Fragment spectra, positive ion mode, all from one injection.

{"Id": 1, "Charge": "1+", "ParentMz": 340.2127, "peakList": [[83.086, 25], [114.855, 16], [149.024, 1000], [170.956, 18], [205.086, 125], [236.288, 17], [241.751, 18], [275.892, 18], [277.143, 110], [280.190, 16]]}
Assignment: C18H30NO5+; most likely C18H26O5 as [M+NH4]+. No structure assigned. Class: Benzene and substituted derivatives. Confidence 0.99. RT = 4.5 min.
Assigned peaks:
- 149.024: C8H5O3+
- 277.143: C16H21O4+

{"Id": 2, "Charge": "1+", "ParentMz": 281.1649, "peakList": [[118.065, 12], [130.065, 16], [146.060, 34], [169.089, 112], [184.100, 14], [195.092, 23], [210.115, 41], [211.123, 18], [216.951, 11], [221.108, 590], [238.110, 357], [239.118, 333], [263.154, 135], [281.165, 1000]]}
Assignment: C18H21N2O+; most likely C18H20N2O as [M+H]+. No structure assigned. Confidence 0.96. RT = 4.6 min.
Assigned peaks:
- 146.060: C9H8NO+
- 169.089: C12H11N+•
- 221.108: C15H13N2+
- 238.110: C15H14N2O+•
- 239.118: C15H15N2O+
- 263.154: C18H19N2+
- 281.165: C18H21N2O+ (precursor)

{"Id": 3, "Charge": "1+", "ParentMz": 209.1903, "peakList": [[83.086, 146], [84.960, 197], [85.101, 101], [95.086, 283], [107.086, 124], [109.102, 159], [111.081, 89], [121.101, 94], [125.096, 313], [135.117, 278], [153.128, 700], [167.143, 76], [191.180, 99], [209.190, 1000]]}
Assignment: Ion formula C14H25O+; adduct and structure open. Confidence 1.00. RT = 4.7 min.
Assigned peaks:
- 83.086: C6H11+
- 85.101: C6H13+
- 95.086: C7H11+
- 107.086: C8H11+
- 109.102: C8H13+
- 111.081: C7H11O+
- 121.101: C9H13+
- 125.096: C8H13O+
- 135.117: C10H15+
- 153.128: C10H17O+
- 167.143: C11H19O+
- 191.180: C14H23+
- 209.190: C14H25O+ (precursor)
Possible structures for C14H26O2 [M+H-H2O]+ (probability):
- 2,4,7,9-Tetramethyl-5-decyne-4,7-diol, CC(C)CC(C)(O)C#CC(C)(O)CC(C)C, p=0.30
- something else, p=0.70

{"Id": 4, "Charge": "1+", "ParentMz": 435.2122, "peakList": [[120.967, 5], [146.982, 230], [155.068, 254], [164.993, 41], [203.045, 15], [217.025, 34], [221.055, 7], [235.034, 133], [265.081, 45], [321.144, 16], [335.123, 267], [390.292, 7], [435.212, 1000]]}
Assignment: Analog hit: a known compound | CCCCOCCOP(=O)(OCCOCCCC)OCCOCCC(C)O | [M+Na]+ | delta -2.0157 | -H2. So [M+Na]+ of C18H37O8P. Reads as two fewer hydrogens (one more ring or double bond). RT = 4.7 min.
Assigned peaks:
- 146.982: C2H5NaO4P+
- 155.068: C6H12NaO3+
- 164.993: C2H7NaO5P+
- 203.045: C6H13NaO4P+
- 217.025: C6H11NaO5P+
- 221.055: C6H15NaO5P+
- 235.034: C6H13NaO6P+
- 321.144: C12H27NaO6P+
- 335.123: C12H25NaO7P+
- 435.212: C18H37NaO8P+ (precursor)

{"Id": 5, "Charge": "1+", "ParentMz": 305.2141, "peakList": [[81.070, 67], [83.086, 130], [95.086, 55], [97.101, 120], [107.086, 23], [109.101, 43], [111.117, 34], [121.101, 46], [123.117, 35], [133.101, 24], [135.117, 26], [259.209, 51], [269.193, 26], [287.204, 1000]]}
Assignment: C16H33O3S+; most likely C16H32O3S as [M+H]+. No structure assigned. Confidence 0.94. RT = 4.7 min.
Assigned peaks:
- 81.070: C6H9+
- 83.086: C6H11+
- 95.086: C7H11+
- 97.101: C7H13+
- 109.101: C8H13+
- 121.101: C9H13+
- 259.209: C15H31OS+
- 287.204: C16H31O2S+

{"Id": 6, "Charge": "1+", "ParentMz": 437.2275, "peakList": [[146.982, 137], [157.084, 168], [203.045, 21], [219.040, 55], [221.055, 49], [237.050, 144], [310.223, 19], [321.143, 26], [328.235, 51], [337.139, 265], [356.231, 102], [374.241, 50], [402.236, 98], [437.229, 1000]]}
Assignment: C18H39NaO8P+; most likely C18H39O8P as [M+Na]+. No structure assigned. Class: Organic phosphoric acids and derivatives. Confidence 0.93. RT = 4.7 min.
Assigned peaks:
- 146.982: C2H5NaO4P+
- 157.084: C6H14NaO3+
- 203.045: C6H13NaO4P+
- 219.040: C6H13NaO5P+
- 221.055: C6H15NaO5P+
- 237.050: C6H15NaO6P+
- 321.143: C12H27NaO6P+
- 337.139: C12H27NaO7P+
- 437.229: C18H39NaO8P+ (precursor)
Possible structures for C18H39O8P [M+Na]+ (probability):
- bis(2-butoxyethyl) 2-(4-hydroxybutoxy)ethyl phosphate, CCCCOCCOP(=O)(OCCOCCCC)OCCOCCCCO, p=0.36
- bis(2-butoxyethyl) 2-(3-hydroxybutoxy)ethyl phosphate, CCCCOCCOP(=O)(OCCOCCCC)OCCOCCC(C)O, p=0.25
- bis(2-butoxyethyl) 2-(2-hydroxybutoxy)ethyl phosphate, CCCCOCCOP(=O)(OCCOCCCC)OCCOCC(O)CC (in silico), p=0.04
- something else, p=0.35

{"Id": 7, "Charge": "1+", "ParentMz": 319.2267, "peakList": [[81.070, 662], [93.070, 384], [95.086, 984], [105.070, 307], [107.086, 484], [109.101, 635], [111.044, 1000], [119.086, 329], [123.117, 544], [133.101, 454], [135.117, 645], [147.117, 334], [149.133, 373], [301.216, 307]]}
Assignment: Ion formula C20H31O3+; adduct and structure open. Confidence 1.00. RT = 4.7 min.
Assigned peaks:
- 81.070: C6H9+
- 93.070: C7H9+
- 95.086: C7H11+
- 105.070: C8H9+
- 107.086: C8H11+
- 109.101: C8H13+
- 111.044: C6H7O2+
- 119.086: C9H11+
- 123.117: C9H15+
- 133.101: C10H13+
- 135.117: C10H15+
- 147.117: C11H15+
- 149.133: C11H17+
- 301.216: C20H29O2+

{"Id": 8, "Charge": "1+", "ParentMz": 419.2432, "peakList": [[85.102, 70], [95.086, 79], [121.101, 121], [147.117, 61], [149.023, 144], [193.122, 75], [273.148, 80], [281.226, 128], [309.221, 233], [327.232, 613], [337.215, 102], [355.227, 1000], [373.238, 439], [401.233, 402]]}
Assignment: Ion formula C24H35O6+; adduct and structure open. Confidence 1.00. RT = 4.7 min.
Assigned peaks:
- 85.102: C6H13+
- 95.086: C7H11+
- 121.101: C9H13+
- 147.117: C11H15+
- 149.023: C8H5O3+
- 193.122: C12H17O2+
- 273.148: C17H21O3+
- 281.226: C21H29+
- 309.221: C22H29O+
- 327.232: C22H31O2+
- 337.215: C23H29O2+
- 355.227: C23H31O3+
- 373.238: C23H33O4+
- 401.233: C24H33O5+

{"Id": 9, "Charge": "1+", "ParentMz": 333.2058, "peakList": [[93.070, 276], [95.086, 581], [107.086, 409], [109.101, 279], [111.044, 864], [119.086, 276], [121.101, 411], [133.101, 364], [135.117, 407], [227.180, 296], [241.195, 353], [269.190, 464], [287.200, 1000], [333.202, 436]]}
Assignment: C20H29O4+; most likely C20H28O4 as [M+H]+. No structure assigned. Confidence 0.87. RT = 4.7 min.
Assigned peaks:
- 93.070: C7H9+
- 95.086: C7H11+
- 107.086: C8H11+
- 109.101: C8H13+
- 111.044: C6H7O2+
- 119.086: C9H11+
- 121.101: C9H13+
- 133.101: C10H13+
- 135.117: C10H15+
- 227.180: C17H23+
- 241.195: C18H25+
- 269.190: C19H25O+
- 287.200: C19H27O2+
- 333.202: C20H29O4+ (precursor)

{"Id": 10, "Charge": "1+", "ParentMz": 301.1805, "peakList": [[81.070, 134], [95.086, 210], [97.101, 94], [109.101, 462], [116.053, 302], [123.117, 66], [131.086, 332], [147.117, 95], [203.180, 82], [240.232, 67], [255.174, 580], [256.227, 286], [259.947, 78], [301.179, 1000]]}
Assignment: Ion formula C19H25O3+; adduct and structure open. Confidence 0.99. RT = 4.8 min.
Assigned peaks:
- 81.070: C6H9+
- 95.086: C7H11+
- 97.101: C7H13+
- 109.101: C8H13+
- 123.117: C9H15+
- 131.086: C10H11+
- 147.117: C11H15+
- 203.180: C15H23+
- 255.174: C18H23O+
- 301.179: C19H25O3+ (precursor)

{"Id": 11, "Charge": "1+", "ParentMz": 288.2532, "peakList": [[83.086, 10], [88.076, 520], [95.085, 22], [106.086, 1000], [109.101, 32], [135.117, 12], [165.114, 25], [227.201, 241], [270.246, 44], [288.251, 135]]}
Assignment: Lauryl diethanolamide, CCCCCCCCCCCC(=O)N(CCO)CCO or a close isomer (C16H33NO3, [M+H]+). Class: Fatty Acyls. Confidence 0.99. RT = 4.8 min.
Assigned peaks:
- 88.076: C4H10NO+
- 106.086: C4H12NO2+
- 227.201: C14H27O2+
- 288.251: C16H34NO3+ (precursor)
Possible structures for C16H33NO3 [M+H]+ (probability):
- Lauryl diethanolamide, CCCCCCCCCCCC(=O)N(CCO)CCO, p=0.16
- something else, p=0.84

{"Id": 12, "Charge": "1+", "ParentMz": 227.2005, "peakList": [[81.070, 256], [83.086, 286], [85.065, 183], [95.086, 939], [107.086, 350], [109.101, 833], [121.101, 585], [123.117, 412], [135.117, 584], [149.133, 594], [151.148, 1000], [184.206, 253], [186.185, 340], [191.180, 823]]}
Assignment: C14H27O2+; most likely C14H26O2 as [M+H]+. No structure assigned. Confidence 0.96. RT = 4.9 min.
Assigned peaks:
- 81.070: C6H9+
- 83.086: C6H11+
- 85.065: C5H9O+
- 95.086: C7H11+
- 107.086: C8H11+
- 109.101: C8H13+
- 121.101: C9H13+
- 123.117: C9H15+
- 149.133: C11H17+
- 151.148: C11H19+
- 191.180: C14H23+

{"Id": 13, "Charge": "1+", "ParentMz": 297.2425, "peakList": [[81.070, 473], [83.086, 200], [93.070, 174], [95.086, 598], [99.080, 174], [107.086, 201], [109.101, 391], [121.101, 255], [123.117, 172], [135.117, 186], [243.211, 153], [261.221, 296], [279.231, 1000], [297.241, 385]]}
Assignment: Ion formula C18H33O3+; adduct and structure open. Confidence 1.00. RT = 4.9 min.
Assigned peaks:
- 81.070: C6H9+
- 83.086: C6H11+
- 93.070: C7H9+
- 95.086: C7H11+
- 99.080: C6H11O+
- 107.086: C8H11+
- 109.101: C8H13+
- 121.101: C9H13+
- 123.117: C9H15+
- 135.117: C10H15+
- 243.211: C18H27+
- 261.221: C18H29O+
- 279.231: C18H31O2+
- 297.241: C18H33O3+ (precursor)

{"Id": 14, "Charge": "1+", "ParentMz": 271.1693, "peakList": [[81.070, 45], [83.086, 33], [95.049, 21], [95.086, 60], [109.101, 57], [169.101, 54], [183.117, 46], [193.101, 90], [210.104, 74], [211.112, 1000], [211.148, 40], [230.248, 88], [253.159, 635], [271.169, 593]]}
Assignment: Ion formula C18H23O2+; adduct and structure open. Confidence 1.00. RT = 4.9 min.
Assigned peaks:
- 81.070: C6H9+
- 95.086: C7H11+
- 109.101: C8H13+
- 169.101: C13H13+
- 183.117: C14H15+
- 193.101: C15H13+
- 211.112: C15H15O+
- 253.159: C18H21O+
- 271.169: C18H23O2+ (precursor)

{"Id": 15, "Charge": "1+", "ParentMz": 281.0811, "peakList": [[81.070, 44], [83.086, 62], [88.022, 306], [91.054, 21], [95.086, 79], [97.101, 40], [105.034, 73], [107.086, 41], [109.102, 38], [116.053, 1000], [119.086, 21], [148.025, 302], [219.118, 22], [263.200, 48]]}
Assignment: C10H21N2OS3+; most likely C10H20N2OS3 as [M+H]+. No structure assigned. Confidence 0.94. RT = 4.9 min.
Assigned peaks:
- 81.070: C6H9+
- 83.086: C6H11+
- 88.022: C3H6NS+
- 95.086: C7H11+
- 105.034: C7H5O+
- 107.086: C8H11+
- 116.053: C5H10NS+
- 148.025: C5H10NS2+
Possible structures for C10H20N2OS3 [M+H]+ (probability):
- S-(diethylcarbamothioylsulfanyl) N,N-diethylcarbamothioate, CCN(CC)C(=O)SSC(=S)N(CC)CC, p=0.27
- something else, p=0.73

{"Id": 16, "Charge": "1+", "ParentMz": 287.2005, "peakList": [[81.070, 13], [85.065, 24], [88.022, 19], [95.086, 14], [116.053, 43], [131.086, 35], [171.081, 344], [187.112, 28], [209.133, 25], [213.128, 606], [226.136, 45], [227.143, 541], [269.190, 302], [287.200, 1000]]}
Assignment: Ion formula C19H27O2+; adduct and structure open. Class: Prenol lipids. Confidence 1.00. RT = 5.0 min.
Assigned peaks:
- 131.086: C10H11+
- 171.081: C12H11O+
- 187.112: C13H15O+
- 209.133: C16H17+
- 213.128: C15H17O+
- 227.143: C16H19O+
- 269.190: C19H25O+
- 287.200: C19H27O2+ (precursor)

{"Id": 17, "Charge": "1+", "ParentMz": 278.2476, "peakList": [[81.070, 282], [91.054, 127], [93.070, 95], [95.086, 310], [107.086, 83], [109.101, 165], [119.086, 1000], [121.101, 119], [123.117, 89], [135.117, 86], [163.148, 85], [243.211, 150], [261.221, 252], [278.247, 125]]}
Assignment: Ion formula C18H32NO+; adduct and structure open. Confidence 0.94. RT = 5.0 min.
Assigned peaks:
- 81.070: C6H9+
- 91.054: C7H7+
- 93.070: C7H9+
- 95.086: C7H11+
- 107.086: C8H11+
- 109.101: C8H13+
- 119.086: C9H11+
- 121.101: C9H13+
- 123.117: C9H15+
- 135.117: C10H15+
- 163.148: C12H19+
- 243.211: C18H27+
- 261.221: C18H29O+
- 278.247: C18H32NO+ (precursor)

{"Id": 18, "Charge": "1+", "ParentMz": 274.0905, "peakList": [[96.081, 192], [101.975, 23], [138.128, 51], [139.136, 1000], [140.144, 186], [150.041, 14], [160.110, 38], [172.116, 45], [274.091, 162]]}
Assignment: Ion formula C10H21NNaO2S2+; adduct and structure open. Another ion of the same compound would help confirm this. Confidence 0.92. RT = 5.0 min.
Assigned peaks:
- 96.081: C6H10N+
- 138.128: C9H16N+
- 140.144: C9H18N+
- 172.116: C9H18NS+
- 274.091: C10H21NNaO2S2+ (precursor)

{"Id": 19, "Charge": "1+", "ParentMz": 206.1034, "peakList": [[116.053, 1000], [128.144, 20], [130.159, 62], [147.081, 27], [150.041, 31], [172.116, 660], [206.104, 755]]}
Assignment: Ion formula C9H20NS2+; adduct and structure open. Confidence 1.00. RT = 5.0 min.
Assigned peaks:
- 116.053: C5H10NS+
- 130.159: C8H20N+
- 172.116: C9H18NS+
- 206.104: C9H20NS2+ (precursor)

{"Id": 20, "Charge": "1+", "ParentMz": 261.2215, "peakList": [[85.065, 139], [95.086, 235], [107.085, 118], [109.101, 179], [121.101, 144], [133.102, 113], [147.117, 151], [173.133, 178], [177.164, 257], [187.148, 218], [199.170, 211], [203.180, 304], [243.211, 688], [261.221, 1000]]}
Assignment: Ion formula C18H29O+; adduct and structure open. Confidence 1.00. RT = 5.0 min.
Assigned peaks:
- 85.065: C5H9O+
- 95.086: C7H11+
- 107.085: C8H11+
- 109.101: C8H13+
- 121.101: C9H13+
- 133.102: C10H13+
- 147.117: C11H15+
- 173.133: C13H17+
- 177.164: C13H21+
- 187.148: C14H19+
- 203.180: C15H23+
- 243.211: C18H27+
- 261.221: C18H29O+ (precursor)

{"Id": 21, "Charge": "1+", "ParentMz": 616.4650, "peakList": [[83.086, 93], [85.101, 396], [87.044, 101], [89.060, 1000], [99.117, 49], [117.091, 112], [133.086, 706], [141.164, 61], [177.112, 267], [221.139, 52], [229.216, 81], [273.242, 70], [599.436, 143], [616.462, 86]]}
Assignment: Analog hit: Polidocanol | CCCCCCCCCCCCOCCOCCOCCOCCOCCOCCOCCOCCOCCO | [M+NH4]+ | delta +15.9949 | +O. Likely C30H62O11, observed as [M+NH4]+. Probably an extra oxygen (hydroxylated or oxidized form); the site is not known. The link is tentative. RT = 5.1 min.
Assigned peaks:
- 83.086: C6H11+
- 85.101: C6H13+
- 87.044: C4H7O2+
- 89.060: C4H9O2+
- 99.117: C7H15+
- 117.091: C6H13O2+
- 133.086: C6H13O3+
- 177.112: C8H17O4+
- 221.139: C10H21O5+
- 229.216: C14H29O2+
- 273.242: C16H33O3+
- 599.436: C30H63O11+
- 616.462: C30H66NO11+ (precursor)

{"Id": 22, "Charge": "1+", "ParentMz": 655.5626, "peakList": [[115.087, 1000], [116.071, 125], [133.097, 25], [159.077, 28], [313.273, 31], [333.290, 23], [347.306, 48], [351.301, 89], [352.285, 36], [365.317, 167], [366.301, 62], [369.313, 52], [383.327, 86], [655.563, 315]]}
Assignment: C38H75N2O6+; most likely C38H74N2O6 as [M+H]+. No structure assigned. Class: Carboxylic acids and derivatives. Confidence 0.98. RT = 5.1 min.
Assigned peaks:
- 115.087: C5H11N2O+
- 116.071: C5H10NO2+
- 347.306: C22H39N2O+
- 351.301: C21H39N2O2+
- 365.317: C22H41N2O2+
- 366.301: C22H40NO3+
- 369.313: C21H41N2O3+
- 383.327: C22H43N2O3+
- 655.563: C38H75N2O6+ (precursor)
Possible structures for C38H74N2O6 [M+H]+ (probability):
- CC(C)CCCCCCCCCCCC(CC(=O)NC(CCCN)C(=O)O)OC(=O)CC(O)CCCCCCCCCCC(C)C (in silico), p=0.09
- CC(C)CCCCCCCCCCCC(O)CC(=O)NC(CCCNC(=O)CC(O)CCCCCCCCCCC(C)C)C(=O)O (in silico), p=0.03
- something else, p=0.88

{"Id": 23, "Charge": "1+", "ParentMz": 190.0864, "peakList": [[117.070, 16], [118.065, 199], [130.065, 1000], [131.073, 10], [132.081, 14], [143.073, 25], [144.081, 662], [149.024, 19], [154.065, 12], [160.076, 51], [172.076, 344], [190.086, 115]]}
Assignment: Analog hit: Indolelactic acid | O=C(O)C(O)Cc1c[nH]c2ccccc12 | [M+H]+ | delta -15.9949 | -O. Likely C11H11NO2, observed as [M+H]+. The link is tentative. RT = 5.1 min.
Assigned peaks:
- 117.070: C9H9+
- 118.065: C8H8N+
- 130.065: C9H8N+
- 132.081: C9H10N+
- 144.081: C10H10N+
- 154.065: C11H8N+
- 160.076: C10H10NO+
- 172.076: C11H10NO+
- 190.086: C11H12NO2+ (precursor)

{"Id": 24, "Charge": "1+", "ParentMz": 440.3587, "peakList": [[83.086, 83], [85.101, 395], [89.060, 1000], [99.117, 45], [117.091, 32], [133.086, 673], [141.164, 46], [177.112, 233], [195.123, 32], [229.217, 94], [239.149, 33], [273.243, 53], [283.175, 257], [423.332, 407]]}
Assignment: C22H50NO7+; most likely C22H46O7 as [M+NH4]+. No structure assigned. Class: Organooxygen compounds. Confidence 0.99. RT = 5.1 min.
Assigned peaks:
- 83.086: C6H11+
- 85.101: C6H13+
- 89.060: C4H9O2+
- 99.117: C7H15+
- 133.086: C6H13O3+
- 141.164: C10H21+
- 177.112: C8H17O4+
- 229.217: C14H29O2+
- 283.175: C12H27O7+
- 423.332: C22H47O7+
Possible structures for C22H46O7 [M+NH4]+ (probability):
- CCCCCCCCCCOCCOCCOCCOCCOCCOCCO, p=0.45
- CC(C)CCCCCCCOCCOCCOCCOCCOCCOCCO, p=0.06
- something else, p=0.49

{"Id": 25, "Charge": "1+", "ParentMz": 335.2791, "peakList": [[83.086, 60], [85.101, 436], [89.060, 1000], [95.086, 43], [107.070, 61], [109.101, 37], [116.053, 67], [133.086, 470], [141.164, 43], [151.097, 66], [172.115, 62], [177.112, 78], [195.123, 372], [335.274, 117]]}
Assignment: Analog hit: Tetraethyleneglycol monobutyl ether | CCCCOCCOCCOCCOCCO | [M+H]+ | delta +84.0939 | +C6H12. Ion C18H39O5+, neutral C18H38O5. Treat the relationship as a lead only. RT = 5.1 min.
Assigned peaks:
- 83.086: C6H11+
- 107.070: C4H11O3+
- 141.164: C10H21+
- 151.097: C6H15O4+
- 195.123: C8H19O5+

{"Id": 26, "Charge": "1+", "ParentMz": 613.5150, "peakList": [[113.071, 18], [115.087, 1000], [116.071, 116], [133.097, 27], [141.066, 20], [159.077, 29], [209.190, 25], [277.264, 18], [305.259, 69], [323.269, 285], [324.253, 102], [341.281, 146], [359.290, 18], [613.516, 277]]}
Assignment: C35H69N2O6+; most likely C35H68N2O6 as [M+H]+. No structure assigned. Class: Carboxylic acids and derivatives. Confidence 0.99. RT = 5.1 min.
Assigned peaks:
- 115.087: C5H11N2O+
- 116.071: C5H10NO2+
- 305.259: C19H33N2O+
- 323.269: C19H35N2O2+
- 324.253: C19H34NO3+
- 341.281: C19H37N2O3+
- 613.516: C35H69N2O6+ (precursor)
Possible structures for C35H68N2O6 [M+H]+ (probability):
- CCCCCCCCCCCCCC(O)CC(=O)OC(CCCCCCCCCCC)CC(=O)NC(CCCN)C(=O)O (in silico), p=0.20
- something else, p=0.80

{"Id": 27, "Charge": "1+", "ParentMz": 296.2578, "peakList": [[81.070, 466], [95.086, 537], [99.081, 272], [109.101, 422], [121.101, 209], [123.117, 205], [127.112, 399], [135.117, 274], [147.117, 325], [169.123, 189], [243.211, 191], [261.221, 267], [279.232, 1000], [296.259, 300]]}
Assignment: Ion formula C18H34NO2+; adduct and structure open. Confidence 1.00. RT = 5.1 min.
Assigned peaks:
- 81.070: C6H9+
- 95.086: C7H11+
- 99.081: C6H11O+
- 109.101: C8H13+
- 121.101: C9H13+
- 123.117: C9H15+
- 127.112: C8H15O+
- 135.117: C10H15+
- 147.117: C11H15+
- 169.123: C10H17O2+
- 243.211: C18H27+
- 261.221: C18H29O+
- 279.232: C18H31O2+
- 296.259: C18H34NO2+ (precursor)

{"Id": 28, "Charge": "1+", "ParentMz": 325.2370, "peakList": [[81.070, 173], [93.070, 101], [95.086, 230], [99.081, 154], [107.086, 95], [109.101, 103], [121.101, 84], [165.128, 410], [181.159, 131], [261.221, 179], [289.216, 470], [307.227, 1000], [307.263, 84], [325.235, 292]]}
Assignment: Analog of FA 18:2;O; mass difference +27.9949, +CO. That gives C19H32O4 ([M+H]+). The formula is firmer than the structure. RT = 5.2 min.
Assigned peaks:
- 81.070: C6H9+
- 93.070: C7H9+
- 95.086: C7H11+
- 99.081: C6H11O+
- 107.086: C8H11+
- 109.101: C8H13+
- 121.101: C9H13+
- 165.128: C11H17O+
- 181.159: C12H21O+
- 261.221: C18H29O+
- 289.216: C19H29O2+
- 307.227: C19H31O3+
- 325.235: C19H33O4+ (precursor)

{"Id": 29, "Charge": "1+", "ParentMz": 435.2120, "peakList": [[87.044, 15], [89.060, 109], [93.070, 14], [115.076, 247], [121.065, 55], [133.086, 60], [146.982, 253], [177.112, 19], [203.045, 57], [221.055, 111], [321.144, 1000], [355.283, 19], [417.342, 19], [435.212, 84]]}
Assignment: C18H37NaO8P+; most likely C18H37O8P as [M+Na]+. No structure assigned. Class: Organic phosphoric acids and derivatives. Confidence 0.97. RT = 5.2 min.
Assigned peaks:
- 89.060: C4H9O2+
- 115.076: C6H11O2+
- 121.065: C8H9O+
- 133.086: C6H13O3+
- 146.982: C2H5NaO4P+
- 203.045: C6H13NaO4P+
- 221.055: C6H15NaO5P+
- 321.144: C12H27NaO6P+
- 435.212: C18H37NaO8P+ (precursor)
Possible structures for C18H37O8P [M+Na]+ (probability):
- bis(2-butoxyethyl) 2-(4-oxobutoxy)ethyl phosphate, CCCCOCCOP(=O)(OCCOCCCC)OCCOCCCC=O, p=0.11
- CCCCOCCOP(=O)(OCCOCCCC)OCCOC(=O)CCC (in silico), p=0.08
- CCCCOCCOP(=O)(OCCOCCCC)OCCOC(=O)C(C)C (in silico), p=0.03
- something else, p=0.78

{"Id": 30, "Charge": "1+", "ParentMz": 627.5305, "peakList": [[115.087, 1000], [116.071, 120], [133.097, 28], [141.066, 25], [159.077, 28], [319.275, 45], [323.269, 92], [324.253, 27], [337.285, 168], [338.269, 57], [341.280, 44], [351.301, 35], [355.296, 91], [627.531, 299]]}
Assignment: C36H71N2O6+; most likely C36H70N2O6 as [M+H]+. No structure assigned. Class: Carboxylic acids and derivatives. Confidence 0.99. RT = 5.2 min.
Assigned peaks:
- 115.087: C5H11N2O+
- 116.071: C5H10NO2+
- 319.275: C20H35N2O+
- 323.269: C19H35N2O2+
- 337.285: C20H37N2O2+
- 338.269: C20H36NO3+
- 341.280: C19H37N2O3+
- 355.296: C20H39N2O3+
- 627.531: C36H71N2O6+ (precursor)

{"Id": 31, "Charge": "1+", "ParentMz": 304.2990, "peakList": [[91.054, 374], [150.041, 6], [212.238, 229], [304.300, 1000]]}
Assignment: Ion formula C21H38N+; adduct and structure open. Class: Benzene and substituted derivatives. Confidence 0.92. RT = 5.2 min.
Assigned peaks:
- 91.054: C7H7+
- 212.238: C14H30N+
- 304.300: C21H38N+ (precursor)

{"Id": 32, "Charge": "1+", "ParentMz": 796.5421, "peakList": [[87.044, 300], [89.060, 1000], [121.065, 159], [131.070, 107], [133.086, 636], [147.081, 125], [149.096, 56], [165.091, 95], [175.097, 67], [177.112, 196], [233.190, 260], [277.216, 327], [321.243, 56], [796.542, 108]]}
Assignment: C40H78NO14+; most likely C40H74O14 as [M+NH4]+. No structure assigned. Class: Benzene and substituted derivatives. Confidence 0.97. RT = 5.2 min.
Assigned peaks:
- 87.044: C4H7O2+
- 89.060: C4H9O2+
- 121.065: C8H9O+
- 131.070: C6H11O3+
- 133.086: C6H13O3+
- 147.081: C10H11O+
- 149.096: C10H13O+
- 165.091: C10H13O2+
- 175.097: C8H15O4+
- 177.112: C8H17O4+
- 233.190: C16H25O+
- 277.216: C18H29O2+
- 321.243: C20H33O3+
- 796.542: C40H78NO14+ (precursor)
Possible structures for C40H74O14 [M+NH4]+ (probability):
- Triton X-100.13, CC(C)(C)CC(C)(C)c1ccc(OCCOCCOCCOCCOCCOCCOCCOCCOCCOCCOCCOCCOCCO)cc1, p=0.48
- CCCCCCCCc1ccc(OCCOCCOCCOCCOCCOCCOCCOCCOCCOCCOCCOCCOCCO)cc1, p=0.15
- something else, p=0.37

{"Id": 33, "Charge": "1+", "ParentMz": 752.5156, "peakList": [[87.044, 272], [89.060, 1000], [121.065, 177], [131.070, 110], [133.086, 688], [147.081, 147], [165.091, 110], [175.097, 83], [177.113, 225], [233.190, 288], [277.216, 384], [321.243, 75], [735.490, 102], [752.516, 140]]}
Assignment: C38H74NO13+; most likely C38H70O13 as [M+NH4]+. No structure assigned. Confidence 0.97. RT = 5.2 min.
Assigned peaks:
- 87.044: C4H7O2+
- 89.060: C4H9O2+
- 121.065: C8H9O+
- 131.070: C6H11O3+
- 133.086: C6H13O3+
- 147.081: C10H11O+
- 165.091: C10H13O2+
- 175.097: C8H15O4+
- 177.113: C8H17O4+
- 233.190: C16H25O+
- 277.216: C18H29O2+
- 321.243: C20H33O3+
- 735.490: C38H71O13+
- 752.516: C38H74NO13+ (precursor)
Possible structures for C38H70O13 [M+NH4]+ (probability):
- CC(C)(C)CC(C)(C)c1ccc(OCCOCCOCCOCCOCCOCCOCCOCCOCCOCCOCCOCCO)cc1, p=0.48
- CCCCCCCCc1ccc(OCCOCCOCCOCCOCCOCCOCCOCCOCCOCCOCCOCCO)cc1, p=0.12
- something else, p=0.40

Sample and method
Source: Amycolatopsis
MS platform: Q-Exactive
Study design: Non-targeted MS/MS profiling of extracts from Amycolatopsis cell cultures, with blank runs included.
Preparation in this study: Cell culture extracts analysed by LC-MS/MS on a Q-Exactive instrument.
Run details: method: Q-Exactive LC-MS/MS; material: cell culture extract
Project: Amycolatopsis Extracts
